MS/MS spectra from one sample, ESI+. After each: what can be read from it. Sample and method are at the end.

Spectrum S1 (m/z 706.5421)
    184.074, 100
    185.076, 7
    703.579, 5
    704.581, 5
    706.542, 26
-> Ion C38H77NO8P+, likely [M+H]+ of C38H76NO8P; structure open. RT = 16.4 min

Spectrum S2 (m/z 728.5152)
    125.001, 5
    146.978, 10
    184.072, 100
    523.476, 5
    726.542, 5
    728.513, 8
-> The ion is C38H76NNaO8P+. Likely class: Glycerophospholipids. Another ion of the same compound would help confirm this. RT = 16.4 min.
Fragment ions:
  523.476 C33H63O4+
  728.513 C38H76NNaO8P+ (precursor)

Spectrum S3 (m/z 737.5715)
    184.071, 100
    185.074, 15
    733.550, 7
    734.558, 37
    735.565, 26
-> The ion is C39H82N2O8P+. RT = 16.5 min

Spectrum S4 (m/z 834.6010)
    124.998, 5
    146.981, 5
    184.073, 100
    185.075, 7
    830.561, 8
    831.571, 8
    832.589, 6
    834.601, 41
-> [M+H]+ of PC 40:6, C48H84NO8P. RT = 16.6 min

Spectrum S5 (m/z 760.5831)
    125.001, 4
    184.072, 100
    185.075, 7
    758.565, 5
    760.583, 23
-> Ion C42H83NO8P+, likely [M+H]+ of C42H82NO8P; structure open. Likely class: Glycerophospholipids. RT = 16.7 min

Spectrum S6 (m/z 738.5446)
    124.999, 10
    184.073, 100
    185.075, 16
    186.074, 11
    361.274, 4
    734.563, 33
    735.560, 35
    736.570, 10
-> [M+H]+ of PC O-34:5, C42H76NO7P (rule-based lipid annotation). RT = 16.7 min.
Fragment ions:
  361.274 C23H37O3+

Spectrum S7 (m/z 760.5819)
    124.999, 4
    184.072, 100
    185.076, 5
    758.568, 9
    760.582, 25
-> Fragments are those of a phosphatidylcholine. Mass fits PC 34:1, C42H82NO8P, as [M+H]+. RT = 16.7 min

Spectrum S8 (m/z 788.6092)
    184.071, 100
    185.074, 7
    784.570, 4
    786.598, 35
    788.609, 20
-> Ion C44H87NO8P+, likely [M+H]+ of C44H86NO8P; structure open. Likely class: Glycerophospholipids. RT = 16.8 min

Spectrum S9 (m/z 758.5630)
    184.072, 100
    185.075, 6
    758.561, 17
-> [M+H]+ of PC 34:2, C42H80NO8P. RT = 16.9 min

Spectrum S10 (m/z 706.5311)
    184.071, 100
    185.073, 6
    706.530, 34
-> Ion C38H77NO8P+, likely [M+H]+ of C38H76NO8P; structure open. Likely class: Glycerophospholipids. RT = 16.9 min

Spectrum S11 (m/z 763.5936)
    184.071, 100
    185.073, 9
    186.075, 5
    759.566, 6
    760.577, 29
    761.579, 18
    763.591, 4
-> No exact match. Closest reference: PC 32:0 ([M+H]+ 734.5694), shifted by +29.0265 (+CH3N). Likely C41H83N2O8P, observed as [M+H]+. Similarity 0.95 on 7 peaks. RT = 16.9 min

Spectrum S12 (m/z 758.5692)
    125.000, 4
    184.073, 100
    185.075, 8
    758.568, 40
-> [M+H]+ of PC 34:2, C42H80NO8P. RT = 17.0 min

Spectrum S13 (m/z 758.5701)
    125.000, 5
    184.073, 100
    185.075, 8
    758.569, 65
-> phosphatidylcholine; PC 34:2; C42H80NO8P; [M+H]+. RT = 17.0 min

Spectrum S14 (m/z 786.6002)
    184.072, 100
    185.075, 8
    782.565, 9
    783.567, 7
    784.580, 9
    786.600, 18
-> The ion is C44H85NO8P+. Likely class: Glycerophospholipids. RT = 17.1 min

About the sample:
Sample origin: Homo sapiens
Mass spectrometer: maXis
Sample metadata: clinical group: cystic fibrosis; material: lung tissue; extract: ethyl acetate:methanol:water 2:2:1
Project: Cystic Fibrosis Human lung tissue
